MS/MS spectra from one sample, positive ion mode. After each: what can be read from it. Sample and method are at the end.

spec = Spectrum(title=1, precursor_mz=173.0555, precursor_charge="1+", peakList=[(173.0555, 0.21, "C6H9N2O4+ precursor"), (155.0452, 0.07, "C6H7N2O3+"), (145.0604, 0.09, "C5H9N2O3+"), (127.0500, 1.00, "C5H7N2O2+"), (110.0235, 0.13, "C5H4NO2+"), (99.0552, 0.51, "C4H7N2O+"), (98.9841, 0.83), (85.0394, 0.04), (70.0287, 0.26, "C3H4NO+"), (56.0497, 0.11, "C3H6N+")])
Result: Ion formula C6H9N2O4+; adduct and structure open. Elutes at 1.6 min.

spec = Spectrum(title=2, precursor_mz=221.0761, precursor_charge="1+", peakList=[(221.0763, 0.21, "C7H13N2O6+ precursor"), (203.0665, 0.40, "C7H11N2O5+"), (186.0395, 0.12, "C7H8NO5+"), (175.0711, 0.28, "C6H11N2O4+"), (130.0497, 0.64, "C5H8NO3+"), (106.0498, 1.00, "C3H8NO3+"), (88.0392, 0.16, "C3H6NO2+"), (74.0236, 0.18, "C2H4NO2+"), (70.0287, 0.39, "C3H4NO+"), (60.0446, 0.27, "C2H6NO+")])
Result: C7H13N2O6+; most likely C7H12N2O6 as [M+H]+. No structure assigned. Elutes at 1.6 min.
Candidates for C7H12N2O6 [M+H]+, with the chance of each: beta-Aspartylserine, NC(CC(=O)NC(CO)C(=O)O)C(=O)O 0.37; Asp-Ser, NC(CC(=O)O)C(=O)NC(CO)C(=O)O 0.04; not listed 0.59

spec = Spectrum(title=3, precursor_mz=154.0719, precursor_charge="1+", peakList=[(154.0722, 1.00, "C5H8N5O+ precursor"), (137.0455, 0.01, "C5H5N4O+"), (136.0616, 0.24, "C5H6N5+"), (126.0773, 0.83), (109.0508, 0.02, "C4H5N4+"), (99.0666, 0.01), (88.0392, 0.06), (82.0397, 0.01, "C3H4N3+")])
Result: [M+H]+ of C5H7N5O; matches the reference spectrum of Nc1ncnc(N)c1NC=O. Belongs to Organoheterocyclic compounds > Diazines. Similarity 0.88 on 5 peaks. Elutes at 1.6 min.

spec = Spectrum(title=4, precursor_mz=213.0477, precursor_charge="1+", peakList=[(213.0478, 1.00, "C6H10N2NaO5+ precursor"), (196.0215, 0.10, "C6H7NNaO5+"), (170.9428, 0.04), (168.0265, 0.03, "C5H7NNaO4+"), (164.9944, 0.11), (156.0262, 0.02, "C4H7NNaO4+"), (140.0318, 0.02, "C4H7NNaO3+"), (138.0159, 0.02, "C4H5NNaO3+"), (98.0211, 0.11, "C2H5NNaO2+"), (85.0283, 0.02, "C4H5O2+")])
Result: C6H10N2NaO5+; most likely C6H10N2O5 as [M+Na]+. No structure assigned. Elutes at 1.6 min.
Candidates for C6H10N2O5 [M+Na]+, with the chance of each: H-ASP(GLY-OH)-OH, NC(CC(=O)NCC(=O)O)C(=O)O 0.47; NC(CC(=O)O)C(=O)NCC(=O)O 0.04; not listed 0.49

spec = Spectrum(title=5, precursor_mz=175.0821, precursor_charge="1+", peakList=[(158.0559, 0.09, "C5H8N3O3+"), (115.0388, 0.79), (114.0548, 0.05), (97.0283, 0.36), (87.0551, 0.11, "C3H7N2O+"), (85.0394, 0.04, "C3H5N2O+"), (85.0283, 0.18), (70.0287, 0.07, "C3H4NO+"), (61.0398, 1.00), (60.0558, 0.24)])
Result: Best ion formula, uncertain: C5H11N4O3+. Likely class: Carboxylic acids and derivatives. Elutes at 1.6 min.
Candidates for C5H10N4O3 [M+H]+, with the chance of each: N=C(N)NC(=O)CC(N)C(=O)O (in silico) 0.05; N=C(N)NC(CC(N)=O)C(=O)O (in silico) 0.05; not listed 0.90

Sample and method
Organism or sample type: Homo sapiens
Treatment: smokers
Material: urine
Method: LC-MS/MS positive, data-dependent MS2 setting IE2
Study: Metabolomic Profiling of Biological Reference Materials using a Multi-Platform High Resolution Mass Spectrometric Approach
